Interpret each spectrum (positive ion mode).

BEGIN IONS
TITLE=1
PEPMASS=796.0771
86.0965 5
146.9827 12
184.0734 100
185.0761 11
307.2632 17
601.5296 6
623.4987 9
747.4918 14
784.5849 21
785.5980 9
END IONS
Unassigned. Retention time: 11.3 min.

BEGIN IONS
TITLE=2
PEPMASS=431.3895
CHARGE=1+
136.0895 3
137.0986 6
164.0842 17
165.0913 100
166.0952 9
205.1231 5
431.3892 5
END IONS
alpha-Tocopherol, Cc1c(C)c2c(c(C)c1O)CCC(C)(CCCC(C)CCCC(C)CCCC(C)C)O2 or a close isomer (C29H50O2, [M+H]+). Retention time: 13.7 min.
Possible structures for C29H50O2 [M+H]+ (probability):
alpha-Tocopherol, Cc1c(C)c2c(c(C)c1O)CCC(C)(CCCC(C)CCCC(C)CCCC(C)C)O2, p=0.13
something else, p=0.87
Peaks:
431.3892 = C29H51O2+ precursor
205.1231 = C13H17O2+
165.0913 = C10H13O2+
164.0842 = C10H12O2+•

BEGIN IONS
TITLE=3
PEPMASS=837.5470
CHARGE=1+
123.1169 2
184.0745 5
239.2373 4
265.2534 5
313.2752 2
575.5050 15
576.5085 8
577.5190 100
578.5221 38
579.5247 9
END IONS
Ion C43H82O13P+, likely [M+H]+ of C43H81O13P; structure open. Retention time: 13.2 min.
Peaks:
577.5190 = C37H69O4+
575.5050 = C37H67O4+
265.2534 = C18H33O+
239.2373 = C16H31O+

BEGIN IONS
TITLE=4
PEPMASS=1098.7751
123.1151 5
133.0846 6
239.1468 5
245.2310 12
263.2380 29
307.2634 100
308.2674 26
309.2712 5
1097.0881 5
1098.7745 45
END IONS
Unassigned. Retention time: 11.6 min.

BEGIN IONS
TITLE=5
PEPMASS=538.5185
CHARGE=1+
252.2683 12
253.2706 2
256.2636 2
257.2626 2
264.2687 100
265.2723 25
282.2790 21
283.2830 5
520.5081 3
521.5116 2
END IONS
Lipid: Cer 18:1;O2/16:0 (C34H67NO3, [M+H]+). Retention time: 11.4 min.
Peaks:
282.2790 = C18H36NO+
264.2687 = C18H34N+
252.2683 = C17H34N+

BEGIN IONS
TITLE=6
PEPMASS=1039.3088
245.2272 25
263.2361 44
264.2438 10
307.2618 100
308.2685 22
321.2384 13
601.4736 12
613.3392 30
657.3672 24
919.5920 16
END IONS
Unassigned. Retention time: 12.2 min.

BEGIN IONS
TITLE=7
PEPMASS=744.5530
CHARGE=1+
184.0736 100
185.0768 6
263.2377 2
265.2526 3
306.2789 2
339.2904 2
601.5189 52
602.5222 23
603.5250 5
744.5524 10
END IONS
The ion is C41H79NO8P+. Retention time: 9.7 min.
Peaks:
744.5524 = C41H79NO8P+ precursor
601.5189 = C39H69O4+
184.0736 = C5H15NO4P+

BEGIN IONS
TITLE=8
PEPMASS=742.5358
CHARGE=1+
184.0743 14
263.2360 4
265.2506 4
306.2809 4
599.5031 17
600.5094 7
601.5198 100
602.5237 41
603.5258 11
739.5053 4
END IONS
The ion is C41H77NO8P+. Retention time: 9.0 min.
Peaks:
601.5198 = C39H69O4+
599.5031 = C39H67O4+
184.0743 = C5H15NO4P+

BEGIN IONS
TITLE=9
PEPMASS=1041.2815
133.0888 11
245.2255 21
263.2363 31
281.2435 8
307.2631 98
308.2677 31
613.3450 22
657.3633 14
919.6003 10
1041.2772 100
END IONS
No confident match or formula. Retention time: 10.9 min.

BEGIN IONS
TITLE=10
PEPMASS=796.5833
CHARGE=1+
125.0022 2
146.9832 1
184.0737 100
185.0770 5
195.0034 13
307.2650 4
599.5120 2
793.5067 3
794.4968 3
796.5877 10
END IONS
The ion is C45H83NO8P+. Retention time: 10.0 min.
Peaks:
796.5877 = C45H83NO8P+ precursor
184.0737 = C5H15NO4P+

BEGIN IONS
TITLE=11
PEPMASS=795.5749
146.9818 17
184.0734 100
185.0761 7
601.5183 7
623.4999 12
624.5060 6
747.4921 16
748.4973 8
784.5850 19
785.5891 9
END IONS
Unknown. Retention time: 10.3 min.

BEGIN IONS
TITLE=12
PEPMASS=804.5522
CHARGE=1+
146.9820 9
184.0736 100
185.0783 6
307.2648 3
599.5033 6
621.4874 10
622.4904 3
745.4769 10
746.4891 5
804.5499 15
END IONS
[M+H]+ of PC 38:7, C46H78NO8P. Retention time: 9.8 min.
Peaks:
804.5499 = C46H79NO8P+ precursor
599.5033 = C39H67O4+
184.0736 = C5H15NO4P+

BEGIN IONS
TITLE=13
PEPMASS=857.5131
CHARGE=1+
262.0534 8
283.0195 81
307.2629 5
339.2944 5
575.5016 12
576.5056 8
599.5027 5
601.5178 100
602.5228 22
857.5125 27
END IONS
Ion C43H79NaO13P+, likely [M+Na]+ of C43H79O13P; structure open. Likely class: Glycerophospholipids. Retention time: 9.6 min.
Peaks:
857.5125 = C43H79NaO13P+ precursor
575.5016 = C35H68NaO4+
307.2629 = C20H35O2+
283.0195 = C6H13NaO9P+

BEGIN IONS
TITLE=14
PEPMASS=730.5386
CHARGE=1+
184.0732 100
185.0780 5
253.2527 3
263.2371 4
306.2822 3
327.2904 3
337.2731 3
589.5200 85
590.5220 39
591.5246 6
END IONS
The ion is C40H77NO8P+. Retention time: 10.1 min.
Peaks:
589.5200 = C38H69O4+
184.0732 = C5H15NO4P+

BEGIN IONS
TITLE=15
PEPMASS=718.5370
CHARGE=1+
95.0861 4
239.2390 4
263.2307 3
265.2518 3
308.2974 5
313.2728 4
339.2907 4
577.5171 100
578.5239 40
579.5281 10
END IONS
phosphatidylethanolamine; PE 34:1; C39H76NO8P; [M+H]+. Retention time: 11.8 min.
Peaks:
95.0861 = C7H11+

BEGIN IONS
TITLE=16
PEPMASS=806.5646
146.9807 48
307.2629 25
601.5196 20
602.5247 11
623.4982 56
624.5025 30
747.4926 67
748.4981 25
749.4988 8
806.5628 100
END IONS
No annotation. Retention time: 11.8 min.

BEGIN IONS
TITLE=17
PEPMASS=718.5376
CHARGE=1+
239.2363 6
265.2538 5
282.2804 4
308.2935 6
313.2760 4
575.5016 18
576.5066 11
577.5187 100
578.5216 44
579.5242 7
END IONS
phosphatidylethanolamine; PE 34:1; C39H76NO8P; [M+H]+. Retention time: 10.6 min.
Peaks:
577.5187 = C37H69O4+
282.2804 = C18H36NO+
265.2538 = C18H33O+

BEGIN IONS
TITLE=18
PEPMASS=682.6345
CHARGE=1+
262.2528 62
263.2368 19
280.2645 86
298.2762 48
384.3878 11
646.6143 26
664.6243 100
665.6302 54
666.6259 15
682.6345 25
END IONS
Ion C42H84NO5+, likely [M+H]+ of C42H83NO5; structure open. Retention time: 9.9 min.
Peaks:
682.6345 = C42H84NO5+ precursor
664.6243 = C42H82NO4+ (H2O lost)
646.6143 = C42H80NO3+ (2 H2O lost)
280.2645 = C18H34NO+
263.2368 = C18H31O+
262.2528 = C18H32N+

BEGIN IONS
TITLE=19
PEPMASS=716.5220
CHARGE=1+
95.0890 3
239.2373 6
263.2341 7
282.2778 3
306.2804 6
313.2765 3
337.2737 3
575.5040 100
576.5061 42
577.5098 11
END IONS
phosphatidylethanolamine; PE 34:2; C39H74NO8P; [M+H]+. Only the total of carbons and double bonds is known. Retention time: 10.1 min.
Peaks:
575.5040 = C37H67O4+
306.2804 = C20H36NO+
239.2373 = C16H31O+

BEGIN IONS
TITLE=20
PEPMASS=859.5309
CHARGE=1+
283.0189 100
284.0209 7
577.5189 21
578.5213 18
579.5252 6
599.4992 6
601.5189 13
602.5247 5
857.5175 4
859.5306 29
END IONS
Ion C43H81NaO13P+, likely [M+Na]+ of C43H81O13P; structure open. Likely class: Glycerophospholipids. Retention time: 13.2 min.
Peaks:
859.5306 = C43H81NaO13P+ precursor
283.0189 = C6H13NaO9P+

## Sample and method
Source given for the study: food metagenome
MS platform: maXis
Preparation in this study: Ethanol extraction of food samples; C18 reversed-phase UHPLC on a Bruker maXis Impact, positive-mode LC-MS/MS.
Extract: ethanol
Method: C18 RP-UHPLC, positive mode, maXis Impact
Food group: Other_meats_based_zoo
Material: dog feed 52
Study: GFOP - Food - Plate15 grain
Repository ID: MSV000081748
